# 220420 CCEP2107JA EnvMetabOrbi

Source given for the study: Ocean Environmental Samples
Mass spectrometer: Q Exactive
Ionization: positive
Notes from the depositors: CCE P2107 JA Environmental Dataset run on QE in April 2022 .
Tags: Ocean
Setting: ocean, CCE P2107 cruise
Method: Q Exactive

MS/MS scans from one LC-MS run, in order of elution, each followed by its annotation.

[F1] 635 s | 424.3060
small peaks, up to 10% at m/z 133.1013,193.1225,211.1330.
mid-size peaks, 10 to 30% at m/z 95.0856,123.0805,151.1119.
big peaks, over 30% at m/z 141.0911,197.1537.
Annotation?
Likely formula C24H38O5 ([M+NH4]+, ion C24H42NO5+). (p = 0.97).
Peak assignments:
  211.1330: C12H19O3+
  197.1537: C12H21O2+
  151.1119: C10H15O+
  141.0911: C8H13O2+
  133.1013: C10H13+
  123.0805: C8H11O+
  95.0856: C7H11+

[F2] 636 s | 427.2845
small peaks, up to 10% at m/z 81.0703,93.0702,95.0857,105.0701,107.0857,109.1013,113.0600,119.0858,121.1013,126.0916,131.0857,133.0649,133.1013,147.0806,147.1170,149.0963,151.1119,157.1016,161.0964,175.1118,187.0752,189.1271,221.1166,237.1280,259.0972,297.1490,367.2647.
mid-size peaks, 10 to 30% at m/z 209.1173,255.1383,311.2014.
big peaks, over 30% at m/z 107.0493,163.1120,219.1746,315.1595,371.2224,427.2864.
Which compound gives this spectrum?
Best ion formula, uncertain: C27H39O4+. (p = 0.84).
Peak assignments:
  427.2864: C27H39O4+ precursor
  371.2224: C23H31O4+ (loss of C4H8)
  315.1595: C19H23O4+
  311.2014: C21H27O2+
  297.1490: C19H21O3+
  259.0972: C15H15O4+
  255.1383: C17H19O2+
  237.1280: C17H17O+
  221.1166: C13H17O3+
  219.1746: C15H23O+
  209.1173: C12H17O3+
  189.1271: C13H17O+
  187.0752: C12H11O2+
  175.1118: C12H15O+
  163.1120: C11H15O+
  161.0964: C11H13O+
  157.1016: C12H13+
  151.1119: C10H15O+
  149.0963: C10H13O+
  147.1170: C11H15+
  147.0806: C10H11O+
  133.1013: C10H13+
  133.0649: C9H9O+
  131.0857: C10H11+
  121.1013: C9H13+
  119.0858: C9H11+
  113.0600: C6H9O2+
  109.1013: C8H13+
  107.0857: C8H11+
  107.0493: C7H7O+
  105.0701: C8H9+
  95.0857: C7H11+
  93.0702: C7H9+
  81.0703: C6H9+

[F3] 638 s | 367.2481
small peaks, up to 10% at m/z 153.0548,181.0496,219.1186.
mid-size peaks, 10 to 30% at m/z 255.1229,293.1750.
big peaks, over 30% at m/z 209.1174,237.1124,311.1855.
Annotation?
Best ion formula, uncertain: C21H35O5+. (p = 0.87).
Peak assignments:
  311.1855: C17H27O5+ (loss of C4H8)
  293.1750: C17H25O4+ (loss of C4H10O)
  255.1229: C13H19O5+
  237.1124: C13H17O4+
  209.1174: C12H17O3+
  153.0548: C8H9O3+

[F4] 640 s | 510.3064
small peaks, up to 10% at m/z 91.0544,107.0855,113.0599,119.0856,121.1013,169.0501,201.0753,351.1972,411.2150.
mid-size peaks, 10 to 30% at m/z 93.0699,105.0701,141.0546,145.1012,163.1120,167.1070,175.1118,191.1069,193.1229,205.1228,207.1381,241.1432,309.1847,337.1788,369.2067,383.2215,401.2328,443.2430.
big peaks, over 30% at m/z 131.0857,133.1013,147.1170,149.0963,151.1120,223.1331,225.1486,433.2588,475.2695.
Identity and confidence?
Likely formula C27H40O8 ([M+NH4]+, ion C27H44NO8+). (p = 0.97).
Peak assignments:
  475.2695: C27H39O7+ (loss of H2O + NH3)
  443.2430: C26H35O6+ (loss of CH9NO2)
  433.2588: C25H37O6+ (loss of C2H7NO2)
  401.2328: C24H33O5+
  383.2215: C24H31O4+
  241.1432: C13H21O4+
  225.1486: C13H21O3+
  223.1331: C13H19O3+
  207.1381: C13H19O2+
  205.1228: C13H17O2+
  201.0753: C9H13O5+
  193.1229: C12H17O2+
  191.1069: C12H15O2+
  175.1118: C12H15O+
  169.0501: C8H9O4+
  167.1070: C10H15O2+
  163.1120: C11H15O+
  151.1120: C10H15O+
  149.0963: C10H13O+
  147.1170: C11H15+
  145.1012: C11H13+
  141.0546: C7H9O3+
  133.1013: C10H13+
  131.0857: C10H11+
  121.1013: C9H13+
  119.0856: C9H11+
  113.0599: C6H9O2+
  107.0855: C8H11+
  105.0701: C8H9+
  93.0699: C7H9+
  91.0544: C7H7+

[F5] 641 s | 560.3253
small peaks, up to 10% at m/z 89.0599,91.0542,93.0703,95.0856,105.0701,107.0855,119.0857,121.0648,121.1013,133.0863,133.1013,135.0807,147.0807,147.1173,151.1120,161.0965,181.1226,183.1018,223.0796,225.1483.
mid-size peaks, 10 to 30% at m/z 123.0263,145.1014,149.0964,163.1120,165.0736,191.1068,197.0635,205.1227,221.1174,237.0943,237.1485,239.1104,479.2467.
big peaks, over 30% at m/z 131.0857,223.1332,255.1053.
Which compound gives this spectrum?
Likely formula C28H46O8S ([M+NH4]+, ion C28H50NO8S+). (p = 0.90).
Peak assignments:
  479.2467: C26H39O6S+ (loss of C2H11NO2)
  255.1053: C13H19O3S+
  239.1104: C13H19O2S+
  237.1485: C14H21O3+
  237.0943: C13H17O2S+
  223.1332: C13H19O3+
  223.0796: C12H15O2S+
  221.1174: C13H17O3+
  205.1227: C13H17O2+
  197.0635: C10H13O2S+
  191.1068: C12H15O2+
  181.1226: C11H17O2+
  165.0736: C10H13S+
  163.1120: C11H15O+
  161.0965: C11H13O+
  149.0964: C10H13O+
  147.1173: C11H15+
  147.0807: C10H11O+
  145.1014: C11H13+
  133.1013: C10H13+
  131.0857: C10H11+
  123.0263: C7H7S+
  121.1013: C9H13+
  121.0648: C8H9O+
  119.0857: C9H11+
  107.0855: C8H11+
  105.0701: C8H9+
  93.0703: C7H9+
  91.0542: C7H7+
